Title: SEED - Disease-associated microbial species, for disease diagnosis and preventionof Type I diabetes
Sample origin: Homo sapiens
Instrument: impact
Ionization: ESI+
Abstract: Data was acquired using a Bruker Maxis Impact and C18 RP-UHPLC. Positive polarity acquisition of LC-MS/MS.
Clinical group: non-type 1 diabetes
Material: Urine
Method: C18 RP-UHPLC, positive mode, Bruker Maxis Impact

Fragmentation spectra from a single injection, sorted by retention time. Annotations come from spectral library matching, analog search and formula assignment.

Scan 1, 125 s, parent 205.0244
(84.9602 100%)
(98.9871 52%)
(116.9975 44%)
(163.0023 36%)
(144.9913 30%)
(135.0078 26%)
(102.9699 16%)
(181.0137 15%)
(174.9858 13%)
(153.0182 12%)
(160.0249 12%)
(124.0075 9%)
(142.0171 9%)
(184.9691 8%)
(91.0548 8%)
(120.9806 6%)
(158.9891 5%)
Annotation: No confident match or formula.

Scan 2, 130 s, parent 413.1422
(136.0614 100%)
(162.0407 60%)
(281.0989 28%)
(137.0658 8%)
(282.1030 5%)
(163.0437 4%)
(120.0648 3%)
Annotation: Putatively N6-Threonylcarbamoyladenosine (C15H20N6O8, [M+H]+): CC(O)C(NC(=O)Nc1ncnc2c1ncn2C1OC(CO)C(O)C1O)C(=O)O Regioisomers cannot be ruled out by MS2.
Peak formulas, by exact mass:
- 120.0648 = C4H10NO3+
- 162.0407 = C6H4N5O+
- 281.0989 = C10H13N6O4+ (loss of C5H8O4)

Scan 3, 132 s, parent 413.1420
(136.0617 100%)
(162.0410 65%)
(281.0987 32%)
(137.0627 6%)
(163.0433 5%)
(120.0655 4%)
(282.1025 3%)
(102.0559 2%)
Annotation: C15H20N6O8, seen as [M+H]+. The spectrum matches N6-Threonylcarbamoyladenosine, CC(O)C(NC(=O)Nc1ncnc2c1ncn2C1OC(CO)C(O)C1O)C(=O)O (MSI level 2).
Peak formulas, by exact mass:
- 120.0655 = C4H10NO3+
- 136.0617 = C5H6N5+ protonated adenine
- 162.0410 = C6H4N5O+
- 281.0987 = C10H13N6O4+ (loss of C5H8O4)

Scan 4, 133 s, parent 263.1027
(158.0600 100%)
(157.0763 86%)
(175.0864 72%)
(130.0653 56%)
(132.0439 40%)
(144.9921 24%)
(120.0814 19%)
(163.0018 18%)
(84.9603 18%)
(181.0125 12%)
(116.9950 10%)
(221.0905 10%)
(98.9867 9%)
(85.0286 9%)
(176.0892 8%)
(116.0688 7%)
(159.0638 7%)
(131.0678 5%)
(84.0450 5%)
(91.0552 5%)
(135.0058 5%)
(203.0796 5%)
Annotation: Ion C13H15N2O4+, likely [M+H]+ of C13H14N2O4; structure open.
Peak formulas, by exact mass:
- 84.0450 = C4H6NO+ (loss of C9H9NO3)
- 85.0286 = C4H5O2+ (loss of C9H10N2O2)
- 91.0552 = C7H7+ (loss of C6H8N2O4)
- 120.0814 = C8H10N+ (loss of C5H5NO4)
- 130.0653 = C9H8N+ (loss of C4H7NO4)
- 132.0439 = C8H6NO+ (loss of C5H9NO3)
- 157.0763 = C10H9N2+ (loss of C3H6O4)
- 158.0600 = C10H8NO+ (loss of C3H7NO3)
- 175.0864 = C10H11N2O+ (loss of C3H4O3)
Possible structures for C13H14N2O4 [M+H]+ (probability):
- 2-acetamido-3-(2-oxo-1,3-dihydroindol-3-yl)propanoic acid, CC(=O)NC(CC1C(=O)Nc2ccccc21)C(=O)O (30%)
- CC(=O)N1C(C(=O)O)CC2(O)c3ccccc3NC12 (15%)
- something else (55%)

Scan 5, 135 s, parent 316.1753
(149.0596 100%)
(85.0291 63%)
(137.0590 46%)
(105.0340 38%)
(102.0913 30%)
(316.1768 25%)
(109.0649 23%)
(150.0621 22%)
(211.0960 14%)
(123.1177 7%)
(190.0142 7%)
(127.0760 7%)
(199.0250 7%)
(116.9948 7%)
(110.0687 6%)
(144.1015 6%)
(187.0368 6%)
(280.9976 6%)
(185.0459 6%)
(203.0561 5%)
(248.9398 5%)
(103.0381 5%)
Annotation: acylcarnitine; CAR 8:2;O2; C15H25NO6; [M+H]+. The places of the oxygens and of any double bond are not determined.
Peak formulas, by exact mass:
- 85.0291 = C4H5O2+
- 102.0913 = C5H12NO+
- 103.0381 = C4H7O3+
- 105.0340 = C7H5O+
- 109.0649 = C7H9O+
- 123.1177 = C9H15+ (loss of C6H11NO6)
- 127.0760 = C7H11O2+ (loss of C8H15NO4)
- 137.0590 = C8H9O2+ (loss of C7H17NO4)
- 144.1015 = C7H14NO2+ (loss of C8H12O4)
- 149.0596 = C9H9O2+ (loss of C6H17NO4)
- 211.0960 = C11H15O4+ (loss of C4H11NO2)
- 316.1768 = precursor

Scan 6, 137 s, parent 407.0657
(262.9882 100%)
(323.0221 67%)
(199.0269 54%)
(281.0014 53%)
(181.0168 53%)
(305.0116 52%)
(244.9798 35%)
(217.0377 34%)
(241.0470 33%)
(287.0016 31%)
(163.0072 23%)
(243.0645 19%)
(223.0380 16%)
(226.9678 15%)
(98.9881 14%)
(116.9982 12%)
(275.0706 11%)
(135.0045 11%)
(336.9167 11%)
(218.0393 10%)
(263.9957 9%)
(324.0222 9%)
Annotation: Unassigned.

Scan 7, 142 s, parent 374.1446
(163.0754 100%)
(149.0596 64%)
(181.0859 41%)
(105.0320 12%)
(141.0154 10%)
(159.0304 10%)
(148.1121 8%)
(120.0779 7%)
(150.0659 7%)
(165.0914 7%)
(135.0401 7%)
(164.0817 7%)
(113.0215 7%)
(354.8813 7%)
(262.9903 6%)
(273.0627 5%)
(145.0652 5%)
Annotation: Ion C16H24NO9+, likely [M+NH4]+ of C16H20O9; structure open.
Peak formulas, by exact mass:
- 145.0652 = C10H9O+
- 149.0596 = C9H9O2+
- 163.0754 = C10H11O2+
- 165.0914 = C10H13O2+
- 181.0859 = C10H13O3+ (loss of C6H11NO6)

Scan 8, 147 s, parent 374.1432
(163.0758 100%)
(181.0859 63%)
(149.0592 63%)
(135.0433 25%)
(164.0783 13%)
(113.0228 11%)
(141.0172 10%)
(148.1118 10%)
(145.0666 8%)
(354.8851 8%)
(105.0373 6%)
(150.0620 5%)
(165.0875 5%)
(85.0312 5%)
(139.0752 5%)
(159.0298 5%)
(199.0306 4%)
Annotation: Ion C16H24NO9+, likely [M+NH4]+ of C16H20O9; structure open.
Peak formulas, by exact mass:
- 113.0228 = C5H5O3+
- 135.0433 = C8H7O2+
- 139.0752 = C8H11O2+
- 141.0172 = C6H5O4+
- 149.0592 = C9H9O2+
- 163.0758 = C10H11O2+
- 181.0859 = C10H13O3+ (loss of C6H11NO6)

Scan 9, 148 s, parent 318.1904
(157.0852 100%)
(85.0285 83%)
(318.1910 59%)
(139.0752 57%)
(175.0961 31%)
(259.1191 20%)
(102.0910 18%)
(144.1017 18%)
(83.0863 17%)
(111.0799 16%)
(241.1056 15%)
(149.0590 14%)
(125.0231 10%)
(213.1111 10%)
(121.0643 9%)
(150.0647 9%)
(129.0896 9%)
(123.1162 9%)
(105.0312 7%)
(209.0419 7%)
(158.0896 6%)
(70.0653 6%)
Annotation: [M+H]+ of CAR 8:1;O2, C15H27NO6 (rule-based lipid annotation). Only the carbons, unsaturation and extra oxygens of the chain are known.
Peak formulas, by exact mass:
- 70.0653 = C4H8N+
- 83.0863 = C6H11+
- 85.0285 = C4H5O2+
- 102.0910 = C5H12NO+
- 111.0799 = C7H11O+
- 121.0643 = C8H9O+ (loss of C7H19NO5)
- 123.1162 = C9H15+ (loss of C6H13NO6)
- 125.0231 = C6H5O3+ (loss of C9H23NO3)
- 139.0752 = C8H11O2+ (loss of C7H17NO4)
- 144.1017 = C7H14NO2+ (loss of C8H14O4)
- 149.0590 = C9H9O2+ (loss of C6H19NO4)
- 157.0852 = C8H13O3+ (loss of C7H15NO3)
- 175.0961 = C8H15O4+ (loss of C7H13NO2)
- 213.1111 = C11H17O4+ (loss of C4H11NO2)
- 318.1910 = precursor

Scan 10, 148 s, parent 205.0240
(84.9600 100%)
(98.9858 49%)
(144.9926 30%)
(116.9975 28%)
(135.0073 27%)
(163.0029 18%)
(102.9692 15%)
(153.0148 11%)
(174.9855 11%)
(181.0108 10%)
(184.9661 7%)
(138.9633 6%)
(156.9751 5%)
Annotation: Not annotated.

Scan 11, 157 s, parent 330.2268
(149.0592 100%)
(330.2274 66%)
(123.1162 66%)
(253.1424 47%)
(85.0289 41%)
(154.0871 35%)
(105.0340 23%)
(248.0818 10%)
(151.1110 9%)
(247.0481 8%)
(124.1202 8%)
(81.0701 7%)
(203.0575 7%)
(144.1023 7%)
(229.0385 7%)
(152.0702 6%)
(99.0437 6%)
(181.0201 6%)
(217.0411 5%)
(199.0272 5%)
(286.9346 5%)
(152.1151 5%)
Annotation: Level 3: CAR 10:1;O | C17H31NO5 | [M+H]+.
Peak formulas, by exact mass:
- 81.0701 = C6H9+
- 85.0289 = C4H5O2+
- 99.0437 = C5H7O2+
- 105.0340 = C7H5O+
- 123.1162 = C9H15+
- 144.1023 = C7H14NO2+ (loss of C10H18O3)
- 149.0592 = C9H9O2+ (loss of C8H23NO3)
- 151.1110 = C10H15O+ (loss of C7H17NO4)
- 152.0702 = C8H10NO2+ (loss of C9H22O3)
- 154.0871 = C8H12NO2+ (loss of C9H20O3)
- 253.1424 = C14H21O4+ (loss of C3H11NO)
- 330.2274 = precursor

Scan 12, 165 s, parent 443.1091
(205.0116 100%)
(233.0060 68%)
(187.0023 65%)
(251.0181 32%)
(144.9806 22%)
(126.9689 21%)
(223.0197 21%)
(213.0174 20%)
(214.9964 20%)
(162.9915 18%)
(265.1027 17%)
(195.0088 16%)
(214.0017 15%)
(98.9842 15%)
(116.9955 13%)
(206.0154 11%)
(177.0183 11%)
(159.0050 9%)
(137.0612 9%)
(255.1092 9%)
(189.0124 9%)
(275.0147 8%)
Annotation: Not annotated.
